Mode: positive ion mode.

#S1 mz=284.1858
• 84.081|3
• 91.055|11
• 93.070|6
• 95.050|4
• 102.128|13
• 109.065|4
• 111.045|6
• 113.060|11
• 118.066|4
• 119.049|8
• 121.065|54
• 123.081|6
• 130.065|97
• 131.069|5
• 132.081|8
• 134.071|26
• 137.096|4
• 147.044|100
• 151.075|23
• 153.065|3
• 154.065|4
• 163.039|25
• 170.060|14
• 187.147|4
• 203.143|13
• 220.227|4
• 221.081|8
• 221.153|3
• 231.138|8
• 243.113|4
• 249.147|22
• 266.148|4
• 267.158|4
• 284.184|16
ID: The ion is C15H26NO4+. It comes off at 4.6 min.

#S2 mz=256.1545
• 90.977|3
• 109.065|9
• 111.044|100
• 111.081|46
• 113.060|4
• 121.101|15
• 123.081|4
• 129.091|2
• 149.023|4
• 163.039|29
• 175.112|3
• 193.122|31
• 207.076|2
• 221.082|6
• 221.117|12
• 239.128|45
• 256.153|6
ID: Likely formula C13H18O4 ([M+NH4]+, ion C13H22NO4+). It comes off at 4.6 min.

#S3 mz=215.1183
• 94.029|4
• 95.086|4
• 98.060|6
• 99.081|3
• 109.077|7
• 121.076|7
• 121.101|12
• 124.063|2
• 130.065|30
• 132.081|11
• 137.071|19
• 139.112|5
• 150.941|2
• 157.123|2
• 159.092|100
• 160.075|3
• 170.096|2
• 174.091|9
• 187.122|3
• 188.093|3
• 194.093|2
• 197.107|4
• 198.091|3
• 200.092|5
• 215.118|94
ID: Likely formula C13H14N2O ([M+H]+, ion C13H15N2O+). It comes off at 4.6 min.

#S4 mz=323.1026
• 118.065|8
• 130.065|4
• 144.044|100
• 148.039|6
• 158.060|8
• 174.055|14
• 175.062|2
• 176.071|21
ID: The ion is C18H15N2O4+. It comes off at 4.6 min.

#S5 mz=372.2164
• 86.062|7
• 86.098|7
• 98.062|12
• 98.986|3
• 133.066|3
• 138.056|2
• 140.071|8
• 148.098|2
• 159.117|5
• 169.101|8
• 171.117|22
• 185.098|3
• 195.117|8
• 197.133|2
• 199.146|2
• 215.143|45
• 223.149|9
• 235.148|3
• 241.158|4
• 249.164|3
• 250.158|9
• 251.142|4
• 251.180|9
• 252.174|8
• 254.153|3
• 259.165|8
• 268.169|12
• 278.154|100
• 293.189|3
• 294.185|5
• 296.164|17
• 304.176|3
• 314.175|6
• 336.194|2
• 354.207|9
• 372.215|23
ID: Ion formula probably C22H30NO4+. It comes off at 4.6 min.

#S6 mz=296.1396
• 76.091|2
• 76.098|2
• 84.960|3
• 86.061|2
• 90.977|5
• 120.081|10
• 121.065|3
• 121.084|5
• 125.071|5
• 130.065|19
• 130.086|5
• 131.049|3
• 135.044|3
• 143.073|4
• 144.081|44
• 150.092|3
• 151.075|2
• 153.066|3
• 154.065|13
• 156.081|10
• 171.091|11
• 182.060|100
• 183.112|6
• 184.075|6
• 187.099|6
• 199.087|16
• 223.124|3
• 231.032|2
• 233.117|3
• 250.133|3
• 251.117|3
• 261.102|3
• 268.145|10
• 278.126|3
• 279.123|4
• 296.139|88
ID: Likely formula C17H17N3O2 ([M+H]+, ion C17H18N3O2+). It comes off at 4.9 min.
Chance of each structure for C17H17N3O2 [M+H]+: O=C1C2Cc3c([nH]c4ccccc34)CN2C(=O)C2CCCN12 (0.48); Cc1[nH]c2ccccc2c1C=C1NC(=O)C2CCCN2C1=O (0.05); O=C1C2Cc3c([nH]c4ccccc34)CN2C(=O)CN1C1CC1 (0.04); not listed (0.43)

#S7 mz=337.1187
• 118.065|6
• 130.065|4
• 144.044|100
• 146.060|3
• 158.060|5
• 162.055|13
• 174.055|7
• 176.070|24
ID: Likely formula C19H16N2O4 ([M+H]+, ion C19H17N2O4+). It comes off at 4.9 min.

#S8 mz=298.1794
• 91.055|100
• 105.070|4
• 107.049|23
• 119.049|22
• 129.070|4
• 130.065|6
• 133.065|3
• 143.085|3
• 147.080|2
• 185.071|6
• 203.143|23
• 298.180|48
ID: The ion is C19H24NO2+. It comes off at 4.9 min.

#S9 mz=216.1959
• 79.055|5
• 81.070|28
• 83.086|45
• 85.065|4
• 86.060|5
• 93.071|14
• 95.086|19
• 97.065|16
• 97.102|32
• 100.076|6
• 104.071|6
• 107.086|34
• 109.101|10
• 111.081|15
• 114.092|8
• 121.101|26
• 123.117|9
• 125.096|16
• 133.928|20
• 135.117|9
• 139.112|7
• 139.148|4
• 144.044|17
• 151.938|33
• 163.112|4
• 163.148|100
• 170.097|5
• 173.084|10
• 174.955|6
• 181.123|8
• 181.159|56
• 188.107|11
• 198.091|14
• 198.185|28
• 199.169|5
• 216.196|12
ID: The ion is C12H26NO2+. It comes off at 5.0 min.

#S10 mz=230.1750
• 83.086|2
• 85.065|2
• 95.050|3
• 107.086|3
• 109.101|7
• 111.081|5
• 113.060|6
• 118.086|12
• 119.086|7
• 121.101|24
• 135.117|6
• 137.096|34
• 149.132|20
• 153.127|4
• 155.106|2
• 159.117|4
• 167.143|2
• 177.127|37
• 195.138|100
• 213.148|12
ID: The ion is C12H24NO3+. Likely class: Lactones. It comes off at 5.0 min.

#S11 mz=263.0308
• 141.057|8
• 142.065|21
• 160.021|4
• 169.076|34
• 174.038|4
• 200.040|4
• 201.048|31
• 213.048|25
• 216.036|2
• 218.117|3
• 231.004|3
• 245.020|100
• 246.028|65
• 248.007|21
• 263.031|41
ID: Likely formula C12H10N2OS2 ([M+H]+, ion C12H11N2OS2+). It comes off at 5.1 min.

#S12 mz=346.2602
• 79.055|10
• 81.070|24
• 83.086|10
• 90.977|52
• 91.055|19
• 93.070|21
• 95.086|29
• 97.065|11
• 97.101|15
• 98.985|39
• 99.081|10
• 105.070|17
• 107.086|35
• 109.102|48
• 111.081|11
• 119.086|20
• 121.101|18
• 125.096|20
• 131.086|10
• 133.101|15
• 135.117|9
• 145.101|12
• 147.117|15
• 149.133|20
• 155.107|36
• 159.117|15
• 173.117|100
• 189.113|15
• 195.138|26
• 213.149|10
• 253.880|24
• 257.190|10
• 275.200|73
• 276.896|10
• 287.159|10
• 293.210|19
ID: Likely formula C18H32O5 ([M+NH4]+, ion C18H36NO5+). Likely class: Fatty Acyls. It comes off at 5.1 min.

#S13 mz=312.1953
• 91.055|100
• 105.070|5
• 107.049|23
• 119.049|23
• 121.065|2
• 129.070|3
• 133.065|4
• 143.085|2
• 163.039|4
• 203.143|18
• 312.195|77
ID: Ion formula probably C20H26NO2+. It comes off at 5.2 min.

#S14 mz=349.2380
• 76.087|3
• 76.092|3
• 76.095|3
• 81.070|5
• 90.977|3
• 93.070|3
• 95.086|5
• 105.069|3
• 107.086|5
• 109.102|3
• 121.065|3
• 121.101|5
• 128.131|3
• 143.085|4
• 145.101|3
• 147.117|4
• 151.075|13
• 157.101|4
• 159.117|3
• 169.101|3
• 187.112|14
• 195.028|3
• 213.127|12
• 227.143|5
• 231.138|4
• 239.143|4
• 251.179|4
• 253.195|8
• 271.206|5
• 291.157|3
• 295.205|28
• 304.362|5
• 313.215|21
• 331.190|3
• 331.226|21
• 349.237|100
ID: The ion is C21H33O4+. It comes off at 5.2 min.

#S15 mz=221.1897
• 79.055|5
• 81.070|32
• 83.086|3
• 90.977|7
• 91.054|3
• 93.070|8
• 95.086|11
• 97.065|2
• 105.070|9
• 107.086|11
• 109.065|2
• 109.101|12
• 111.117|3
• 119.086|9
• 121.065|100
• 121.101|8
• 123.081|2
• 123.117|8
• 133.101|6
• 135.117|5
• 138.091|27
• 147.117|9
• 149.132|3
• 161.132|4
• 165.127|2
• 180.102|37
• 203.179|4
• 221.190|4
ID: The ion is C15H25O+. It comes off at 5.2 min.

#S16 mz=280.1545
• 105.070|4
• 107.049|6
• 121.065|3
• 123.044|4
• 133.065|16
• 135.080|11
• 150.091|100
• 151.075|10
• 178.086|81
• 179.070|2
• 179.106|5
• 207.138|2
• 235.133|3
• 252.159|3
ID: The ion is C15H22NO4+. Likely class: Carboxylic acids and derivatives. It comes off at 5.2 min.

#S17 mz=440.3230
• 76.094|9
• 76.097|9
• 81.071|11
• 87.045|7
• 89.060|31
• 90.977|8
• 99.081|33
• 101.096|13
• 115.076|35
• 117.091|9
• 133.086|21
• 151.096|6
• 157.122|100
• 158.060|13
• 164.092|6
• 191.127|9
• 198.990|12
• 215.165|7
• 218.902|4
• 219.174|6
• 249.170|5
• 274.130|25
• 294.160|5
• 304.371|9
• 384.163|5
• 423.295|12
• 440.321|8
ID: Likely formula C21H42O8 ([M+NH4]+, ion C21H46NO8+). Likely class: Organooxygen compounds. It comes off at 5.4 min.
Chance of each structure for C21H42O8 [M+NH4]+: C=CCOCC(C)OCC(C)OCC(C)OCC(C)OCCOCCOCCO (in silico) (0.20); not listed (0.80)

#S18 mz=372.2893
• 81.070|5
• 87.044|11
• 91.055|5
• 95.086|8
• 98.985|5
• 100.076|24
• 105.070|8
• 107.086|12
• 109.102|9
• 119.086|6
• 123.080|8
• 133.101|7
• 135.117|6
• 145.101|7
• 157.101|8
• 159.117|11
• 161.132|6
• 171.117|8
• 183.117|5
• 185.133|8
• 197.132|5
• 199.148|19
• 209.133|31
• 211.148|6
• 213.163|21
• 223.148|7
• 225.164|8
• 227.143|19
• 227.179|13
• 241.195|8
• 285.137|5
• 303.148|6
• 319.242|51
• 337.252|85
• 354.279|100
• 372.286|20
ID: The ion is C24H38NO2+. Likely class: Steroids and steroid derivatives. It comes off at 5.5 min.

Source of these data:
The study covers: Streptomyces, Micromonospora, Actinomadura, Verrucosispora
Mass spectrometer: Q Exactive
Time: 7 days
Medium: medium A1
Method: Q Exactive, C18, positive mode
Extract: ethyl acetate
Strain: PTE-029
Material: bacterial culture crude extract
Project: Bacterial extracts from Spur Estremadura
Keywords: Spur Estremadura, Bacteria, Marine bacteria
